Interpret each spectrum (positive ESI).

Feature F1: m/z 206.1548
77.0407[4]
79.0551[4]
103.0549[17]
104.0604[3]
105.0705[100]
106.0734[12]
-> The ion is C13H20NO+. (p = 1.00). RT 9.8 min.
Annotated peaks: m/z 79.0551 C6H7+; m/z 103.0549 C8H7+; m/z 105.0705 C8H9+

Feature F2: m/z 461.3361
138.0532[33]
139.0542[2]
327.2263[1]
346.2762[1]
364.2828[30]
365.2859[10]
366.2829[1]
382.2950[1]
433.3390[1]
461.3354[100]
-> C25H46N2NaO4+; most likely C25H46N2O4 as [M+Na]+. No structure assigned. Likely class: Carboxylic acids and derivatives. (p = 0.95). RT 7.7 min.
Annotated peaks: m/z 346.2762 C22H36NO2+; m/z 433.3390 C24H46N2NaO3+ (CO lost); m/z 461.3354 C25H46N2NaO4+ precursor
Candidates for C25H46N2O4 [M+Na]+, with the chance of each: CCCCCCCCCCCCCCC(=O)NC(C(=O)N1CCCC1C(=O)O)C(C)C (in silico) 0.05; something else 0.95

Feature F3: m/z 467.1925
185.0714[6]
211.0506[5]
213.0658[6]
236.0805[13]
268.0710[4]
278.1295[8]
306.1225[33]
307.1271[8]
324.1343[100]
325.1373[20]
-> C24H27N4O6+; most likely C24H26N4O6 as [M+H]+. No structure assigned. Likely class: Carboxylic acids and derivatives. (p = 0.97). RT 5.5 min.
Annotated peaks: m/z 185.0714 C11H9N2O+; m/z 211.0506 C12H7N2O2+; m/z 213.0658 C12H9N2O2+; m/z 236.0805 C14H10N3O+; m/z 278.1295 C17H16N3O+; m/z 306.1225 C18H16N3O2+; m/z 324.1343 C18H18N3O3+
Candidates for C24H26N4O6 [M+H]+, with the chance of each: CC(C)CC(NC(=O)c1nc(C(=O)O)cc2c1[nH]c1ccccc12)C(=O)N1CCCC1C(=O)O (in silico) 0.12; something else 0.88

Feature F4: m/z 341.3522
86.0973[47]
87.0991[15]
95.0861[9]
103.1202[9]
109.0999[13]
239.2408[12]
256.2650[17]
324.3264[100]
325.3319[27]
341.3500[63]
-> The ion is C21H45N2O+. Likely class: Fatty Acyls. (p = 0.97). RT 6.4 min.
Annotated peaks: m/z 86.0973 C5H12N+; m/z 95.0861 C7H11+; m/z 109.0999 C8H13+; m/z 256.2650 C16H34NO+ (C5H11N lost); m/z 324.3264 C21H42NO+ (NH3 lost); m/z 341.3500 C21H45N2O+ precursor
Candidates for C21H44N2O [M+H]+, with the chance of each: N-(3-aminopropyl)octadecanamide, CCCCCCCCCCCCCCCCCC(=O)NCCCN 0.10; N-(5-aminopentyl)hexadecanamide, CCCCCCCCCCCCCCCC(=O)NCCCCCN (in silico) 0.03; something else 0.87

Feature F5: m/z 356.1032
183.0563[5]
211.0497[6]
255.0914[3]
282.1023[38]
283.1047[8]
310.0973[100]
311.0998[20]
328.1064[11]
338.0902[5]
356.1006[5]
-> C21H14N3O3+; most likely C21H13N3O3 as [M+H]+. No structure assigned. (p = 0.99). RT 5.9 min.
Annotated peaks: m/z 183.0563 C11H7N2O+; m/z 211.0497 C12H7N2O2+; m/z 282.1023 C19H12N3+ (C2H2O3 lost); m/z 310.0973 C20H12N3O+ (CH2O2 lost); m/z 328.1064 C20H14N3O2+ (CO lost); m/z 338.0902 C21H12N3O2+ (H2O lost); m/z 356.1006 C21H14N3O3+ precursor
Candidates for C21H13N3O3 [M+H]+, with the chance of each: Pityriacitrin B, O=C(O)c1cc2c([nH]c3ccccc32)c(C(=O)c2c[nH]c3ccccc23)n1 0.43; O=C(O)c1cc2c([nH]c3ccccc32)c(=O)c(-c2c[nH]c3ccccc23)n1 0.10; something else 0.47

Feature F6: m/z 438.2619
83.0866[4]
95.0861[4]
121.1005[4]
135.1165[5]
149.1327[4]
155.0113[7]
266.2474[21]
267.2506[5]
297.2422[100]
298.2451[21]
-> Lipid: LPE 15:1 (C20H40NO7P, [M+H]+). Double-bond position and branching are not determined. RT 5.8 min.
Annotated peaks: m/z 121.1005 C9H13+; m/z 135.1165 C10H15+; m/z 149.1327 C11H17+; m/z 266.2474 C17H32NO+; m/z 297.2422 C18H33O3+

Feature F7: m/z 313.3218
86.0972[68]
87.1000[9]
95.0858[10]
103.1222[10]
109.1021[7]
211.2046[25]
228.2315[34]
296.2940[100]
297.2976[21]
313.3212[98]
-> C19H40N2O, [M+H]+: C(CCCCCCCCCCC)CC(=O)NCCCCCN or an isomer (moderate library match). Chain isomers are possible. RT 5.9 min.
Annotated peaks: m/z 86.0972 C5H12N+; m/z 95.0858 C7H11+; m/z 103.1222 C5H15N2+; m/z 109.1021 C8H13+; m/z 211.2046 C14H27O+; m/z 228.2315 C14H30NO+ (C5H11N lost); m/z 296.2940 C19H38NO+ (NH3 lost); m/z 313.3212 C19H41N2O+ precursor

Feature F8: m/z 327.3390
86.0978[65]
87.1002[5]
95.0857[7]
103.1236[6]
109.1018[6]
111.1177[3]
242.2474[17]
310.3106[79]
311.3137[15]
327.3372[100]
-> [M+H]+ of C20H42N2O: palmitoylputrescine, CCCCCCCCCCCCCCCC(=O)NCCCCN, or an isomer much like it. (p = 0.97). RT 6.1 min.
Annotated peaks: m/z 86.0978 C5H12N+; m/z 95.0857 C7H11+; m/z 103.1236 C5H15N2+; m/z 109.1018 C8H13+; m/z 111.1177 C8H15+; m/z 242.2474 C15H32NO+ (C5H11N lost); m/z 310.3106 C20H40NO+ (NH3 lost); m/z 327.3372 C20H43N2O+ precursor

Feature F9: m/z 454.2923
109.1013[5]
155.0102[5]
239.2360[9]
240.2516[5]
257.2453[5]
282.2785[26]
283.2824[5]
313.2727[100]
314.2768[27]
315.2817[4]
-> [M+H]+ of LPE 16:0, C21H44NO7P (rule-based lipid annotation). RT 6.5 min.
Annotated peaks: m/z 109.1013 C8H13+; m/z 155.0102 C3H8O5P+; m/z 239.2360 C16H31O+; m/z 257.2453 C16H33O2+; m/z 282.2785 C18H36NO+; m/z 313.2727 C19H37O3+

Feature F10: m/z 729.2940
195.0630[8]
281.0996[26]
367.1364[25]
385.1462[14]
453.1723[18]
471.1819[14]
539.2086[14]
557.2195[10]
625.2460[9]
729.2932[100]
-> C32H50NaO17+; most likely C32H50O17 as [M+Na]+. No structure assigned. Likely class: Carboxylic acids and derivatives. (p = 0.97). RT 5.7 min.
Candidates for C32H50O17 [M+Na]+, with the chance of each: CC(O)CC(=O)OC(C)CC(=O)OC(C)CC(=O)OC(C)CC(=O)OC(C)CC(=O)OC(C)CC(=O)OC(C)CC(=O)OC(C)CC(=O)O (in silico) 0.23; something else 0.77

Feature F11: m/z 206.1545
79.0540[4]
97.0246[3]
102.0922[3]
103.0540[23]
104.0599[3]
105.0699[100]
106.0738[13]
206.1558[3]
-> The ion is C13H20NO+. (p = 1.00). RT 5.9 min.
Annotated peaks: m/z 103.0540 C8H7+; m/z 105.0699 C8H9+; m/z 206.1558 C13H20NO+ precursor

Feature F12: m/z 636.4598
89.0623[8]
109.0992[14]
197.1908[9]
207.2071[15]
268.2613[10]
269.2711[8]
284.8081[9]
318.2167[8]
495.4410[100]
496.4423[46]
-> [M+H]+ of PE 28:0, C33H66NO8P (rule-based lipid annotation). Sum composition; the individual chains are not resolved. RT 9.9 min.
Annotated peaks: m/z 197.1908 C13H25O+; m/z 268.2613 C17H34NO+; m/z 318.2167 C16H33NO3P+; m/z 495.4410 C31H59O4+

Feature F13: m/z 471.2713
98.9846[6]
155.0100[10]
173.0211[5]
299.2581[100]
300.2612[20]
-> [M+H]+ of LPG 15:0, C21H43O9P. (p = 0.96). RT 6.2 min.
Annotated peaks: m/z 98.9846 H4O4P+; m/z 155.0100 C3H8O5P+; m/z 173.0211 C3H10O6P+; m/z 299.2581 C18H35O3+

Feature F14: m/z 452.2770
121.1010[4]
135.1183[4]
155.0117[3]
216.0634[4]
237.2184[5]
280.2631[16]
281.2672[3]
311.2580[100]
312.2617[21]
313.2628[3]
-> Lipid: LPE 16:1 (C21H42NO7P, [M+H]+). RT 6.1 min.
Annotated peaks: m/z 135.1183 C10H15+; m/z 280.2631 C18H34NO+; m/z 311.2580 C19H35O3+

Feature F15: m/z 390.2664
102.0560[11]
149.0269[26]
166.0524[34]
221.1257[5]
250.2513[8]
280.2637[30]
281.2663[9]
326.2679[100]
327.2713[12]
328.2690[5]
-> C20H40NO4S+; most likely C20H39NO4S as [M+H]+. No structure assigned. (p = 0.95). RT 6.6 min.
Annotated peaks: m/z 102.0560 C4H8NO2+; m/z 149.0269 C5H9O3S+; m/z 166.0524 C5H12NO3S+; m/z 250.2513 C17H32N+; m/z 280.2637 C18H34NO+; m/z 326.2679 C19H36NO3+ (CH4OS lost); m/z 328.2690 C19H38NOS+ (CH2O3 lost)
Candidates for C20H39NO4S [M+H]+, with the chance of each: 4-methylsulfinyl-2-(pentadecanoylamino)butanoic acid, CCCCCCCCCCCCCCC(=O)NC(CCS(C)=O)C(=O)O (in silico) 0.14; something else 0.86

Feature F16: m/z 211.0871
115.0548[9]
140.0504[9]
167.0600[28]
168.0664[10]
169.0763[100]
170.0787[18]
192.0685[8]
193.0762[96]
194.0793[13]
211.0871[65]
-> Neutral formula C13H10N2O ([M+H]+); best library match 1-acetyl beta carboline, SMILES CC(=O)c1nccc2c1[nH]c1ccccc12. (Alkaloids and derivatives > Harmala alkaloids). RT 4.9 min.
Annotated peaks: m/z 167.0600 C11H7N2+ (C2H4O lost); m/z 169.0763 C11H9N2+ (C2H2O lost); m/z 193.0762 C13H9N2+ (H2O lost); m/z 211.0871 C13H11N2O+ precursor

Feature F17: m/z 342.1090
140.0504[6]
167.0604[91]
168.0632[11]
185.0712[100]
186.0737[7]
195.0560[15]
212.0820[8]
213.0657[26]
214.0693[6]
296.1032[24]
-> C17H16N3O5+; most likely C17H15N3O5 as [M+H]+. No structure assigned. Likely class: Carboxylic acids and derivatives. (p = 0.99). RT 4.5 min.
Annotated peaks: m/z 140.0504 C10H6N+; m/z 167.0604 C11H7N2+; m/z 185.0712 C11H9N2O+; m/z 195.0560 C12H7N2O+; m/z 212.0820 C12H10N3O+; m/z 213.0657 C12H9N2O2+; m/z 296.1032 C16H14N3O3+ (CH2O2 lost)
Candidates for C17H15N3O5 [M+H]+, with the chance of each: O=C(O)CCC(NC(=O)c1cc2c(cn1)[nH]c1ccccc12)C(=O)O (in silico) 0.12; O=C(O)CCC(NC(=O)c1nccc2c1[nH]c1ccccc12)C(=O)O (in silico) 0.08; something else 0.80

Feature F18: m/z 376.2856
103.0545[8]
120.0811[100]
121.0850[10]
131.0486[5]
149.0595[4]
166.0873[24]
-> [M+H]+, C23H37NO3, CCCCCCCCCCCCCC(=O)NC(Cc1ccccc1)C(=O)O, N-Tetradecanoylphenylalanine [level 2] Chain isomers are possible. RT 7.8 min.
Annotated peaks: m/z 103.0545 C8H7+; m/z 120.0811 C8H10N+; m/z 131.0486 C9H7O+; m/z 149.0595 C9H9O2+; m/z 166.0873 C9H12NO2+

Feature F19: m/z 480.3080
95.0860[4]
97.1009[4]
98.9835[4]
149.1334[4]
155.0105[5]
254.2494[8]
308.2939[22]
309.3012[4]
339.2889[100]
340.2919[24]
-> lysophosphatidylethanolamine; LPE 18:1; C23H46NO7P; [M+H]+. RT 6.6 min.
Annotated peaks: m/z 95.0860 C7H11+; m/z 97.1009 C7H13+; m/z 98.9835 H4O4P+; m/z 149.1334 C11H17+; m/z 155.0105 C3H8O5P+; m/z 254.2494 C16H32NO+; m/z 308.2939 C20H38NO+; m/z 339.2889 C21H39O3+

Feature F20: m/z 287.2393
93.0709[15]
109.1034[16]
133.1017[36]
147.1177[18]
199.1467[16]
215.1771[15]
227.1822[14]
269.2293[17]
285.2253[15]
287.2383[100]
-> The ion is C20H31O+. (p = 0.94). RT 8.4 min.
Annotated peaks: m/z 93.0709 C7H9+; m/z 133.1017 C10H13+; m/z 147.1177 C11H15+; m/z 199.1467 C15H19+ (C5H12O lost); m/z 215.1771 C16H23+ (C4H8O lost); m/z 227.1822 C17H23+ (C3H8O lost); m/z 269.2293 C20H29+ (H2O lost); m/z 287.2383 C20H31O+ precursor

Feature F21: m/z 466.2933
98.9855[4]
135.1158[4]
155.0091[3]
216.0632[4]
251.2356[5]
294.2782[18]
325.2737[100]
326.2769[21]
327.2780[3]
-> lysophosphatidylethanolamine; LPE 17:1; C22H44NO7P; [M+H]+. RT 6.4 min.
Annotated peaks: m/z 98.9855 H4O4P+; m/z 251.2356 C17H31O+; m/z 294.2782 C19H36NO+; m/z 325.2737 C20H37O3+

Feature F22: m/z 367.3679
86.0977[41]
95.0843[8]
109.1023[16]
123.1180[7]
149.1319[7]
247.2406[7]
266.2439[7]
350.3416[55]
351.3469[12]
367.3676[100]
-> C23H47N2O+; most likely C23H46N2O as [M+H]+. No structure assigned. Likely class: Fatty Acyls. (p = 0.83). RT 6.6 min.
Annotated peaks: m/z 86.0977 C5H12N+; m/z 95.0843 C7H11+; m/z 109.1023 C8H13+; m/z 123.1180 C9H15+; m/z 149.1319 C11H17+; m/z 350.3416 C23H44NO+ (NH3 lost); m/z 367.3676 C23H47N2O+ precursor

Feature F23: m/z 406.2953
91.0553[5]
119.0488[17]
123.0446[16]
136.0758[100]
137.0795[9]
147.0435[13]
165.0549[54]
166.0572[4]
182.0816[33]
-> [M+H]+, C24H39NO4, CCCCCCCCCCCCCCC(=O)NC(Cc1ccc(O)cc1)C(=O)O, Tyr-C15:0 [level 2] Chain, branch and double-bond positions are not determined. Compound class: Carboxylic acids and derivatives. RT 7.3 min.
Annotated peaks: m/z 91.0553 C7H7+; m/z 119.0488 C8H7O+; m/z 123.0446 C7H7O2+; m/z 136.0758 C8H10NO+; m/z 147.0435 C9H7O2+; m/z 165.0549 C9H9O3+; m/z 182.0816 C9H12NO3+

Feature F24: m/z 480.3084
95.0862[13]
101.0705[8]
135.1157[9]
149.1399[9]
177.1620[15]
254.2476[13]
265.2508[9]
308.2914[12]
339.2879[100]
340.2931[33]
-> Fragments are those of a lysophosphatidylethanolamine. Mass fits LPE 18:1, C23H46NO7P, as [M+H]+. Double-bond position and branching are not determined. RT 6.5 min.
Annotated peaks: m/z 95.0862 C7H11+; m/z 135.1157 C10H15+; m/z 177.1620 C13H21+; m/z 254.2476 C16H32NO+; m/z 265.2508 C18H33O+; m/z 308.2914 C20H38NO+; m/z 339.2879 C21H39O3+

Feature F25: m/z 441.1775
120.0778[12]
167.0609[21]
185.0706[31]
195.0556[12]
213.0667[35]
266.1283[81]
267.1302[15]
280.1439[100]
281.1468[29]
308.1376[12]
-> C22H25N4O6+; most likely C22H24N4O6 as [M+H]+. No structure assigned. Likely class: Carboxylic acids and derivatives. (p = 0.94). RT 5.1 min.
Annotated peaks: m/z 120.0778 C3H10N3O2+; m/z 167.0609 C11H7N2+; m/z 185.0706 C11H9N2O+; m/z 195.0556 C12H7N2O+; m/z 213.0667 C12H9N2O2+; m/z 266.1283 C16H16N3O+; m/z 280.1439 C17H18N3O+; m/z 308.1376 C18H18N3O2+

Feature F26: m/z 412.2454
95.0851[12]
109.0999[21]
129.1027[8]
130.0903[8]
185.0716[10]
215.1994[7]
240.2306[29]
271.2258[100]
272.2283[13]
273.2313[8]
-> lysophosphatidylethanolamine; LPE 13:0; C18H38NO7P; [M+H]+. RT 5.5 min.
Annotated peaks: m/z 95.0851 C7H11+; m/z 109.0999 C8H13+; m/z 215.1994 C13H27O2+; m/z 240.2306 C15H30NO+; m/z 271.2258 C16H31O3+

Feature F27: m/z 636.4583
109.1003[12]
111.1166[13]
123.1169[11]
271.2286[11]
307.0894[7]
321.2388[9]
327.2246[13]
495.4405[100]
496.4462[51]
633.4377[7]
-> PE 28:0, C33H66NO8P, [M+H]+; phosphatidylethanolamine by its class-specific fragments. RT 9.9 min.
Annotated peaks: m/z 109.1003 C8H13+; m/z 111.1166 C8H15+; m/z 123.1169 C9H15+; m/z 271.2286 C16H31O3+; m/z 321.2388 C20H33O3+; m/z 495.4405 C31H59O4+

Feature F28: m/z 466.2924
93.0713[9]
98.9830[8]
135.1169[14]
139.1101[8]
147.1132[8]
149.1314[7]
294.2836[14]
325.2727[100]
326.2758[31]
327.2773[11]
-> LPE 17:1, C22H44NO7P, [M+H]+; lysophosphatidylethanolamine by its class-specific fragments. RT 6.3 min.
Annotated peaks: m/z 93.0713 C7H9+; m/z 98.9830 H4O4P+; m/z 135.1169 C10H15+; m/z 139.1101 C9H15O+; m/z 149.1314 C11H17+; m/z 325.2727 C20H37O3+

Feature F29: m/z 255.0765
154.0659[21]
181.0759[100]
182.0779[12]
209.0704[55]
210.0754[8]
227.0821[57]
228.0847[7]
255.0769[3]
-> C14H11N2O3+; most likely C14H10N2O3 as [M+H]+. No structure assigned. (p = 1.00). RT 4.7 min.
Annotated peaks: m/z 154.0659 C11H8N+; m/z 181.0759 C12H9N2+ (C2H2O3 lost); m/z 209.0704 C13H9N2O+ (CH2O2 lost); m/z 227.0821 C13H11N2O2+ (CO lost); m/z 255.0769 C14H11N2O3+ precursor
Candidates for C14H10N2O3 [M+H]+, with the chance of each: 9H-Pyrido(3,4-b)indole-3-carboxylic acid, 1-acetyl-, CC(=O)c1nc(C(=O)O)cc2c1[nH]c1ccccc12 0.15; O=C(O)c1cc2c([nH]c3ccccc32)c(C=CO)n1 (in silico) 0.10; something else 0.75

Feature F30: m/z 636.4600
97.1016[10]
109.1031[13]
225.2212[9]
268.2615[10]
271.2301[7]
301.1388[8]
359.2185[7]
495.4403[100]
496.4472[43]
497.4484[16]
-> Level 3: PE 28:0 | C33H66NO8P | [M+H]+. Only the total of carbons and double bonds is known. RT 9.8 min.
Annotated peaks: m/z 97.1016 C7H13+; m/z 109.1031 C8H13+; m/z 225.2212 C15H29O+; m/z 268.2615 C17H34NO+; m/z 359.2185 C15H36O7P+; m/z 495.4403 C31H59O4+

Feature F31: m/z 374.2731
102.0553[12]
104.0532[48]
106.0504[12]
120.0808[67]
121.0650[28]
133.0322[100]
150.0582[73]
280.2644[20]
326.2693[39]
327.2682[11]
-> C20H40NO3S+; most likely C20H39NO3S as [M+H]+. No structure assigned. Likely class: Carboxylic acids and derivatives. (p = 0.94). RT 7.8 min.
Annotated peaks: m/z 102.0553 C4H8NO2+; m/z 104.0532 C4H10NS+; m/z 106.0504 C3H8NO3+; m/z 120.0808 C8H10N+; m/z 121.0650 C8H9O+; m/z 133.0322 C5H9O2S+; m/z 150.0582 C5H12NO2S+; m/z 280.2644 C18H34NO+ (C2H6O2S lost); m/z 326.2693 C19H36NO3+ (CH4S lost)

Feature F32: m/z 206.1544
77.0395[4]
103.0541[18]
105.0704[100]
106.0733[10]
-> The ion is C13H20NO+. (p = 1.00). RT 10.4 min.
Annotated peaks: m/z 103.0541 C8H7+; m/z 105.0704 C8H9+

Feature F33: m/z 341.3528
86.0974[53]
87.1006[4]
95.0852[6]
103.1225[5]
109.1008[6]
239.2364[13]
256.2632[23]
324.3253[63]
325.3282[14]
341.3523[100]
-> C21H45N2O+; most likely C21H44N2O as [M+H]+. No structure assigned. (p = 0.93). RT 6.5 min.
Annotated peaks: m/z 86.0974 C5H12N+; m/z 95.0852 C7H11+; m/z 103.1225 C5H15N2+; m/z 109.1008 C8H13+; m/z 239.2364 C16H31O+; m/z 256.2632 C16H34NO+ (C5H11N lost); m/z 324.3253 C21H42NO+ (NH3 lost); m/z 341.3523 C21H45N2O+ precursor
Candidates for C21H44N2O [M+H]+, with the chance of each: N-(5-aminopentyl)hexadecanamide, CCCCCCCCCCCCCCCC(=O)NCCCCCN (in silico) 0.11; something else 0.89

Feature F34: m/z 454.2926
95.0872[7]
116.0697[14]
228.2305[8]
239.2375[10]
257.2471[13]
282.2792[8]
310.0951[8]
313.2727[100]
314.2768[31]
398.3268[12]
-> Level 3: LPE 16:0 | C21H44NO7P | [M+H]+. Branching and the place of the chain on the backbone are not determined. RT 6.4 min.
Annotated peaks: m/z 95.0872 C7H11+; m/z 116.0697 C5H10NO2+; m/z 228.2305 C14H30NO+; m/z 239.2375 C16H31O+; m/z 257.2471 C16H33O2+; m/z 282.2792 C18H36NO+; m/z 313.2727 C19H37O3+

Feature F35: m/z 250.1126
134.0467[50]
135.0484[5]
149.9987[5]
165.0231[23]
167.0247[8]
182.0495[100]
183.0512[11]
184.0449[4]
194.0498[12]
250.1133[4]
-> C11H16N5S+; most likely C11H15N5S as [M+H]+. No structure assigned. Likely class: Imidazopyrimidines. (p = 0.98). RT 4.5 min.
Annotated peaks: m/z 134.0467 C5H4N5+; m/z 165.0231 C6H5N4S+ (C5H11N lost); m/z 182.0495 C6H8N5S+ (C5H8 lost); m/z 194.0498 C7H8N5S+ (C4H8 lost); m/z 250.1133 C11H16N5S+ precursor
Candidates for C11H15N5S [M+H]+, with the chance of each: N-(3-methylbut-2-enyl)-2-methylsulfanyl-7H-purin-6-amine, CSc1nc(NCC=C(C)C)c2[nH]cnc2n1 0.34; something else 0.66

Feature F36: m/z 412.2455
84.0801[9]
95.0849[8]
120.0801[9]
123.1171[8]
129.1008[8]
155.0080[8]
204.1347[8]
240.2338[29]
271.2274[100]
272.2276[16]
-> Lipid: LPE 13:0 (C18H38NO7P, [M+H]+). RT 5.6 min.
Annotated peaks: m/z 84.0801 C5H10N+; m/z 95.0849 C7H11+; m/z 120.0801 C8H10N+; m/z 123.1171 C9H15+; m/z 240.2338 C15H30NO+; m/z 271.2274 C16H31O3+

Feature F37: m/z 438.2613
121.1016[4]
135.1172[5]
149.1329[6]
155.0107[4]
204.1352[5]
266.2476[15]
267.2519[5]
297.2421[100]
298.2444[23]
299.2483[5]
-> Lipid: LPE 15:1 (C20H40NO7P, [M+H]+). RT 5.7 min.
Annotated peaks: m/z 135.1172 C10H15+; m/z 149.1329 C11H17+; m/z 155.0107 C3H8O5P+; m/z 266.2476 C17H32NO+; m/z 297.2421 C18H33O3+

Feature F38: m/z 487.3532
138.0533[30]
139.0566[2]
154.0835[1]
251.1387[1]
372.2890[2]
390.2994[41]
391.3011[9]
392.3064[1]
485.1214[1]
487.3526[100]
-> C27H48N2NaO4+; most likely C27H48N2O4 as [M+Na]+. No structure assigned. Likely class: Carboxylic acids and derivatives. (p = 0.94). RT 7.9 min.

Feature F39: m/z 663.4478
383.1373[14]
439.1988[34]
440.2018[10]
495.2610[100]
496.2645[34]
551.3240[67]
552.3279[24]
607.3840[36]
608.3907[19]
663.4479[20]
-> The ion is C42H64O4P+. (p = 0.95). RT 11.6 min.
Annotated peaks: m/z 383.1373 C22H24O4P+; m/z 439.1988 C26H32O4P+; m/z 495.2610 C30H40O4P+; m/z 551.3240 C34H48O4P+; m/z 663.4479 C42H64O4P+ precursor

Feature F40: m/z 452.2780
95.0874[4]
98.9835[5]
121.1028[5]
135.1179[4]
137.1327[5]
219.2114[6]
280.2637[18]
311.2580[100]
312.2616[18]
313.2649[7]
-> [M+H]+ of LPE 16:1, C21H42NO7P (rule-based lipid annotation). RT 6.1 min.
Annotated peaks: m/z 95.0874 C7H11+; m/z 98.9835 H4O4P+; m/z 121.1028 C9H13+; m/z 135.1179 C10H15+; m/z 137.1327 C10H17+; m/z 219.2114 C16H27+; m/z 280.2637 C18H34NO+; m/z 311.2580 C19H35O3+

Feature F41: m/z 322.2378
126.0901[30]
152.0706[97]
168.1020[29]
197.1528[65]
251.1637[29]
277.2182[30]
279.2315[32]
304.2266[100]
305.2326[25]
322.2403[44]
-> Best ion formula, uncertain: C19H32NO3+. (p = 0.83). RT 5.3 min.
Annotated peaks: m/z 126.0901 C7H12NO+; m/z 152.0706 C8H10NO2+; m/z 168.1020 C9H14NO2+; m/z 197.1528 C12H21O2+; m/z 251.1637 C15H23O3+ (C4H9N lost); m/z 277.2182 C18H29O2+ (CH3NO lost); m/z 279.2315 C18H31O2+ (HNCO lost); m/z 304.2266 C19H30NO2+ (H2O lost)

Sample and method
Source given for the study: environmental samples
Instrument: maXis
Preparation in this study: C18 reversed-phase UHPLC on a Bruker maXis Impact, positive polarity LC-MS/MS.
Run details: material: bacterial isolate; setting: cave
Data set: Cave Bacteria Metabolic Profiling
